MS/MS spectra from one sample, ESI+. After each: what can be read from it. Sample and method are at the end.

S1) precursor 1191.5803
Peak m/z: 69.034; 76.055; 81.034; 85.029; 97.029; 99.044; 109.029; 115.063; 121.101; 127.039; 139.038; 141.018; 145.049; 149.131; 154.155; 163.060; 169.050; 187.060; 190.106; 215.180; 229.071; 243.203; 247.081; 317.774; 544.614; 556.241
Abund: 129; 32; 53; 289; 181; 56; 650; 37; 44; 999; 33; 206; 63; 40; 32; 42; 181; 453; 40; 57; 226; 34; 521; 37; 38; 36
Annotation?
Peaks explained: 247.081 C10H15O7+, 187.060 C8H11O5+, 127.039 C6H7O3+, 109.029 C6H5O2+. Composition C57H91O26+; not identified further. Likely class: Organooxygen compounds. Confidence 0.98. Observed at 244 s.

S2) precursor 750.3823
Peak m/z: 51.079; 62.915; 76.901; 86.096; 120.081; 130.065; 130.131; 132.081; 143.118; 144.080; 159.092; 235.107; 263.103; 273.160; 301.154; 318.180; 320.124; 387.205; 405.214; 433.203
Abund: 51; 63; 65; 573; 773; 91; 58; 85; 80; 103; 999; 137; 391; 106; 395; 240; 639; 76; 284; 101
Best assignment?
Peaks explained: 320.124 C15H18N3O5+, 159.092 C10H11N2+, 120.081 C8H10N+. Ion C38H52N7O9+, likely [M+H]+ of C38H51N7O9; structure open. Likely class: Polypeptides. Confidence 0.94. Observed at 245 s.

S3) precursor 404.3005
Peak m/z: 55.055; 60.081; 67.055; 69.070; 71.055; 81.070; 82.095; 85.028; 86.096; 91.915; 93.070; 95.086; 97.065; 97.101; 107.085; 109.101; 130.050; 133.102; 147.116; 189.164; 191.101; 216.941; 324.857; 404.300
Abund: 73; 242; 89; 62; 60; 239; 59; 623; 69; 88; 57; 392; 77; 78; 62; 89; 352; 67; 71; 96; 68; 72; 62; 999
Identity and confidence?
Main product ions: 95.086 C7H11+, 85.028 C4H5O2+. [M+H]+ of CAR 14:0;O2, C21H41NO6 (rule-based lipid annotation). Observed at 245 s.

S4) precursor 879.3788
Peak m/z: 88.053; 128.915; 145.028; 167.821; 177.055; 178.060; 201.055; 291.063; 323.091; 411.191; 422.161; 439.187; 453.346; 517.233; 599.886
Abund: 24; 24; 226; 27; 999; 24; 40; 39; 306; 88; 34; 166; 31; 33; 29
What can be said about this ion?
No confident match or formula. Observed at 249 s.

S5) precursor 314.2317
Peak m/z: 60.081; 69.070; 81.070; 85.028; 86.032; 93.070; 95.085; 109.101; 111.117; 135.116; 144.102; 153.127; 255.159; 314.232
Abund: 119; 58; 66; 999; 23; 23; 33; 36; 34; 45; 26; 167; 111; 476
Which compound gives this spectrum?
Assigned ions: 255.159 C14H23O4+, 153.127 C10H17O+, 85.028 C4H5O2+, 81.070 C6H9+, 69.070 C5H9+, 60.081 C3H10N+. CAR 10:1, C17H31NO4, [M+H]+; acylcarnitine by its class-specific fragments. Double-bond position and branching are not determined. Observed at 249 s.

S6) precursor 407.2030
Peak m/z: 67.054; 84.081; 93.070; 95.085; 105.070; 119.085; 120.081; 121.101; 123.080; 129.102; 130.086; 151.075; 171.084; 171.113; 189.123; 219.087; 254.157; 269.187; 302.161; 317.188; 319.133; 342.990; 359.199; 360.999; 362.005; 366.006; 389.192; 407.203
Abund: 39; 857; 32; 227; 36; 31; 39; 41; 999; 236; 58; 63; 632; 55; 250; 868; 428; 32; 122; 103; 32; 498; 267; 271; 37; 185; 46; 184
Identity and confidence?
Ion C18H35N2O4S2+, likely [M+H]+ of C18H34N2O4S2; structure open. Likely class: Carboxylic acids and derivatives. Confidence 0.90. Observed at 249 s.
Chance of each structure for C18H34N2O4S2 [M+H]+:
CSCCC(CCCCC(=O)NCCCCC(NC(C)=O)C(=O)O)SC (in silico) 12%
something else 88%

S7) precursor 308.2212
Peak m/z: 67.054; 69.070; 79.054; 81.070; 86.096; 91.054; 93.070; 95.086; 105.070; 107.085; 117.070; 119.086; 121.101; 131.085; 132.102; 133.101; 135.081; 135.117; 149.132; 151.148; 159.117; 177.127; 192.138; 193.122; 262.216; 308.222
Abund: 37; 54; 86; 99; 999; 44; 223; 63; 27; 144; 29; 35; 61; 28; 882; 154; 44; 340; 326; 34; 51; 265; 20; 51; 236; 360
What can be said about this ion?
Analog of FA 10:2 amide of leucine; mass difference +26.0157, +C2H2. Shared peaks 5, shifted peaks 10. Formula C18H29NO3, [M+H]+. Most simply C2H2 more (two carbons and a double bond), position undetermined. The scaffold is a hypothesis. Observed at 250 s.

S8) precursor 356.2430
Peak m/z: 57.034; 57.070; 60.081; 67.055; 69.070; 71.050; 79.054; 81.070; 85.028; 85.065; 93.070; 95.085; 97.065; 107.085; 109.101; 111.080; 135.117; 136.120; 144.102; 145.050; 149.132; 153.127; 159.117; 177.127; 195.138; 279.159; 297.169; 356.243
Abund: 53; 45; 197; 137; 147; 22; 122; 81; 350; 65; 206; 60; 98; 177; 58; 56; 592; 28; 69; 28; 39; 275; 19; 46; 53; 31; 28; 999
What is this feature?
Main product ions: 153.127 C10H17O+, 135.117 C10H15+, 85.028 C4H5O2+. Lipid: CAR 12:2;O (C19H33NO5, [M+H]+). Observed at 252 s.

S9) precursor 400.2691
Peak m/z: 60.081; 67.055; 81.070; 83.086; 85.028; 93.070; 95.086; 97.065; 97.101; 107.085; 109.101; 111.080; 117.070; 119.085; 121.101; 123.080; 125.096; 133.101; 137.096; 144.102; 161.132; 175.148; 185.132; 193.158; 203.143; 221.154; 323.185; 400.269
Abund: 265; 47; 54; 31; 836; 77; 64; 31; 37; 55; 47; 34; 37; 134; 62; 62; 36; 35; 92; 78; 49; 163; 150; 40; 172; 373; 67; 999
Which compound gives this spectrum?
Fragments are those of a acylcarnitine. Mass fits CAR 14:2;O2, C21H37NO6, as [M+H]+. Observed at 253 s.

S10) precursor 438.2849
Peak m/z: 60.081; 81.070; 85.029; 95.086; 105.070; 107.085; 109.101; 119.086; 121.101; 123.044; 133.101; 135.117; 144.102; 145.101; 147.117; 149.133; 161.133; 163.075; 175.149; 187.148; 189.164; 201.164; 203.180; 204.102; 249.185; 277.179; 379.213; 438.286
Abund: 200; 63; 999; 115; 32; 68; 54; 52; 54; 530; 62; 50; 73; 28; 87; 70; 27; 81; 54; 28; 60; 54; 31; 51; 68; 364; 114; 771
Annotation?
acylcarnitine; CAR 17:4;O2; C24H39NO6; [M+H]+. Only the carbons, unsaturation and extra oxygens of the chain are known. Observed at 256 s.

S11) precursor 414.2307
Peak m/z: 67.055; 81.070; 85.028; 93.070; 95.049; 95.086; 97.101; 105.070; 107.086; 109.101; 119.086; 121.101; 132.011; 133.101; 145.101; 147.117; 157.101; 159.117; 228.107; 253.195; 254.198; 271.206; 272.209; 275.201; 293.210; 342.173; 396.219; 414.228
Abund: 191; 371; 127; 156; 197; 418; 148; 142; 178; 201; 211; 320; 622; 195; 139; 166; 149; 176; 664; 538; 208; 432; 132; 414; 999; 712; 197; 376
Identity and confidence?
Assigned ions: 342.173 C17H28NO4S+, 293.210 C18H29O3+, 271.206 C19H27O+, 253.195 C19H25+, 132.011 C4H6NO2S+, 95.086 C7H11+. Composition C21H36NO5S+; not identified further. Confidence 0.97. Observed at 257 s.

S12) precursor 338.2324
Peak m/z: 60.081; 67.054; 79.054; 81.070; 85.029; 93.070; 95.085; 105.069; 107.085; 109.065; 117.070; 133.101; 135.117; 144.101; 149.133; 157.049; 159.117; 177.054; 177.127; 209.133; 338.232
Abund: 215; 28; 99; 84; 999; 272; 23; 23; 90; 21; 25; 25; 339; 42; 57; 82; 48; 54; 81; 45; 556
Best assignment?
Fragments: 135.117 C10H15+, 93.070 C7H9+, 85.029 C4H5O2+, 60.081 C3H10N+. Composition C19H32NO4+; not identified further. Confidence 1.00. Observed at 264 s.

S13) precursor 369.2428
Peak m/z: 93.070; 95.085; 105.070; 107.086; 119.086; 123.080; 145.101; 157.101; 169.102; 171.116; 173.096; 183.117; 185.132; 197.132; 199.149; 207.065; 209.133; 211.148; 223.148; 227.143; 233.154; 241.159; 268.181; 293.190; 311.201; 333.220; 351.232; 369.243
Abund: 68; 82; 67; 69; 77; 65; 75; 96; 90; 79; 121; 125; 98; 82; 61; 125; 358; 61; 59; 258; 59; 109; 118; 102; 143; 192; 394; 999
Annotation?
Assigned ions: 351.232 C24H31O2+, 227.143 C16H19O+, 209.133 C16H17+. Composition C24H33O3+; not identified further. Confidence 1.00. Observed at 267 s.

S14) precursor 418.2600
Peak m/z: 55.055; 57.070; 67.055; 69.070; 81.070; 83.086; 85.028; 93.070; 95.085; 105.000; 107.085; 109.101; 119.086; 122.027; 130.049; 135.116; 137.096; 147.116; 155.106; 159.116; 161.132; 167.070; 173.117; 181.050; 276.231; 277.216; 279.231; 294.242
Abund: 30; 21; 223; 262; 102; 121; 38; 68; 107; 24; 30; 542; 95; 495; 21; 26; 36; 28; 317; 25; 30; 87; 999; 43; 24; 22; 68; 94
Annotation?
Ion C21H40NO5S+, likely [M+H]+ of C21H39NO5S; structure open. Likely class: Fatty Acyls. Confidence 0.91. Observed at 267 s.

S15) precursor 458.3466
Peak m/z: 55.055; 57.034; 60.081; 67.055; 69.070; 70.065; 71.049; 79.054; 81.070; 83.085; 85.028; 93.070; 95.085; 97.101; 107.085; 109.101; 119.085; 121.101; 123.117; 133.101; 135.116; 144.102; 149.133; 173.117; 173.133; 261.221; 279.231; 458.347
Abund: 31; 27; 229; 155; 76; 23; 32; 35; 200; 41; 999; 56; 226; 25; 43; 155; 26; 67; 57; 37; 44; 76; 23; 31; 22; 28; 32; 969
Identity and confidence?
Level 3: CAR 18:1;O2 | C25H47NO6 | [M+H]+. Observed at 269 s.

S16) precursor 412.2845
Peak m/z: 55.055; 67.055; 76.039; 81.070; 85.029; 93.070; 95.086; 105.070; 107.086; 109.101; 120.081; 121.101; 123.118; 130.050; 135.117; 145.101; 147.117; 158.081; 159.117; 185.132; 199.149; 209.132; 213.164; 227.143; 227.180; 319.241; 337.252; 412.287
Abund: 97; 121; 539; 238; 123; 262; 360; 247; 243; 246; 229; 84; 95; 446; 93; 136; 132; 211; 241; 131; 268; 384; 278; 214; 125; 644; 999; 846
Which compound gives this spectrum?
Fragment formulas: 337.252 C24H33O+, 319.241 C24H31+, 213.164 C16H21+, 209.132 C16H17+, 95.086 C7H11+, 76.039 C2H6NO2+. Level 3: related to the [M+H-2H2O]+ ion of Glycoursodeoxycholic acid, CC(CCC(=O)NCC(=O)O)C1CCC2C3C(O)CC4CC(O)CCC4(C)C3CCC12C, with -H2 (-2.0157 Da). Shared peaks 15, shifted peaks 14. Ion formula C26H38NO3+. The link is tentative. Observed at 270 s.

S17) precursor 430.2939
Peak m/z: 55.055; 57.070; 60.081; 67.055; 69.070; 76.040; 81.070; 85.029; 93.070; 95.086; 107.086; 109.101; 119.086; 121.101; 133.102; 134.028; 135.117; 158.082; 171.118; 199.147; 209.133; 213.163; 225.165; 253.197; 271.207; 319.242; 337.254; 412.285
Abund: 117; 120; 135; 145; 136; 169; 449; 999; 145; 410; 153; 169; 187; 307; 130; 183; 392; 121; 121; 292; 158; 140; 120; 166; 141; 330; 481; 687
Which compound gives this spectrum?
Main product ions: 412.285 C26H38NO3+, 337.254 C24H33O+, 85.029 C4H5O2+. Tentative composition C26H40NO4+. Confidence 0.78. Observed at 271 s.

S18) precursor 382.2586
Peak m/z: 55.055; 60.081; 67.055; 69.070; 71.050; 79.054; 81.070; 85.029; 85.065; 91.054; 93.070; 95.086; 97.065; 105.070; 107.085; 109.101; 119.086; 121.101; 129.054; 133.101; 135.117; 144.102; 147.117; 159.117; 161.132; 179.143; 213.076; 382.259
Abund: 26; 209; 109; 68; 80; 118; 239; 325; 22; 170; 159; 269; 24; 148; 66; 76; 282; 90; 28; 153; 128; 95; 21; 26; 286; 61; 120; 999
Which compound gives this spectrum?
Main product ions: 161.132 C12H17+, 119.086 C9H11+, 95.086 C7H11+, 85.029 C4H5O2+. acylcarnitine; CAR 14:3;O; C21H35NO5; [M+H]+. The places of the oxygens and of any double bond are not determined. Observed at 271 s.

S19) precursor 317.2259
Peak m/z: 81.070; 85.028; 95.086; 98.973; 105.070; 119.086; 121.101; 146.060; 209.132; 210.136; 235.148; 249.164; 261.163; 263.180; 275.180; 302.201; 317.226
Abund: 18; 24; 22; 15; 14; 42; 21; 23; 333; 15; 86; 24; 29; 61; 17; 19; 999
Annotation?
Tentative composition C24H29+. Confidence 0.83. Observed at 278 s.

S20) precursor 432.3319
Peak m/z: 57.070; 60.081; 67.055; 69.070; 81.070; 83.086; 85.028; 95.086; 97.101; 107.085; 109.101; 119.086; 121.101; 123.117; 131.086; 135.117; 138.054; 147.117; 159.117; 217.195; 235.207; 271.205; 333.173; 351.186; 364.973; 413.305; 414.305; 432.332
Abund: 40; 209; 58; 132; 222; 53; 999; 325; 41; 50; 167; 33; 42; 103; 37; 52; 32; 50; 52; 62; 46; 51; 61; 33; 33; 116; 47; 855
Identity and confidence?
acylcarnitine; CAR 16:0;O2; C23H45NO6; [M+H]+. The places of the oxygens and of any double bond are not determined. Observed at 278 s.

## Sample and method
Sample origin: Mus musculus
Acquired on: Q Exactive
Study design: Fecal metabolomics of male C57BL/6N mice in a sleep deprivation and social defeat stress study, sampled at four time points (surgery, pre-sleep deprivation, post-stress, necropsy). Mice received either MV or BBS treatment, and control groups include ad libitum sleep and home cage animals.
Treatment: MV
Sleep: ad libitum
Strain: C57BL/6N
Method: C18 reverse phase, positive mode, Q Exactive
Extract: methanol-water (1:1)
Time: necropsy
Material: stool
Latitude and longitude as deposited: 42.06 N, 87.67 W
Study: ONR Primary - Stool
MassIVE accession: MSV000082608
